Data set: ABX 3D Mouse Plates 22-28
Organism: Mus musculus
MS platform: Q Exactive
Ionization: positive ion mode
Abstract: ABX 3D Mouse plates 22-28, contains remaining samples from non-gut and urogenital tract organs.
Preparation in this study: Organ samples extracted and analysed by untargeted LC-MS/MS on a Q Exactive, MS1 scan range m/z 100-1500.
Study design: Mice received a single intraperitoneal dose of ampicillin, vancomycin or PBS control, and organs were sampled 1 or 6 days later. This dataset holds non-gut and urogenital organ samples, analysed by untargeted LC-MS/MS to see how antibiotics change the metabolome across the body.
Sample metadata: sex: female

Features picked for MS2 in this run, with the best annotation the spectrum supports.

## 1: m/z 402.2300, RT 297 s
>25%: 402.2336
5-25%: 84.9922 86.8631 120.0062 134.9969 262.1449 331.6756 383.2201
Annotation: Not annotated.

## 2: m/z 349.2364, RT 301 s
>25%: 79.0541 [C6H7+] 81.0699 [C6H9+] 93.0697 [C7H9+] 95.0853 [C7H11+] 97.0645 [C6H9O+] 107.0491 [C7H7O+] 125.0596 [C7H9O2+] 139.0754 [C8H11O2+] 167.0703 [C9H11O3+ loss of C12H22O] 191.1432 [C13H19O+ loss of C8H14O3]
Annotation: The ion is C21H33O4+.

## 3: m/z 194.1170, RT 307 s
>25%: 135.0438 [C8H7O2+ loss of C3H9N] 194.1172 [C11H16NO2+ precursor]
5-25%: 58.0655 [C3H8N+ loss of C8H8O2] 81.0701 [C6H9+ loss of C5H7NO2]
<5%: 93.0698 [C7H9+ loss of C4H7NO2] 107.0488 [C7H7O+ loss of C4H9NO] 107.0850 [C8H11+ loss of C3H5NO2] 111.9680 133.1008 [C10H13+ loss of CH3NO2] 135.1168 [C10H15+ loss of CHNO2]
Annotation: The ion is C11H16NO2+.
Structure candidates for C11H16NO2 [M]+, most likely first: (4-carboxyphenyl)methyl-trimethylazanium, C[N+](C)(C)Cc1ccc(C(=O)O)cc1: 0.30 | other: 0.70

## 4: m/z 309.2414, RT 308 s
>25%: 67.0545 [C5H7+] 71.0857 [C5H11+] 81.0699 [C6H9+] 93.0698 [C7H9+] 95.0854 [C7H11+] 99.0803 [C6H11O+] 107.0853 [C8H11+] 135.1167 [C10H15+ loss of C9H18O3] 151.1114 [C10H15O+ loss of C9H18O2] 277.2155 [C18H29O2+ loss of CH4O]
Annotation: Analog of FA 18:3;O; mass difference +14.0157, +CH2. So [M+H]+ of C19H32O3. Suggests one more CH2 (methylated form or homolog). The formula is firmer than the structure.

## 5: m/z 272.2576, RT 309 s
>25%: 254.2474 [C16H32NO+ loss of H2O] 272.2577 [C16H34NO2+ precursor]
5-25%: 84.9596 86.0599 [C4H8NO+ loss of C12H26O] 100.0754 [C5H10NO+ loss of C11H24O] 104.1067 [C5H14NO+ loss of C11H20O] 192.9105 255.2511
<5%: 184.0723 248.9006
Annotation: C16H34NO2+; most likely C16H33NO2 as [M+H]+. No structure assigned.
Structure candidates for C16H33NO2 [M+H]+, most likely first: CCCCCCCCCCCCN1CCOC(O)C1 (in silico): 0.11 | other: 0.89
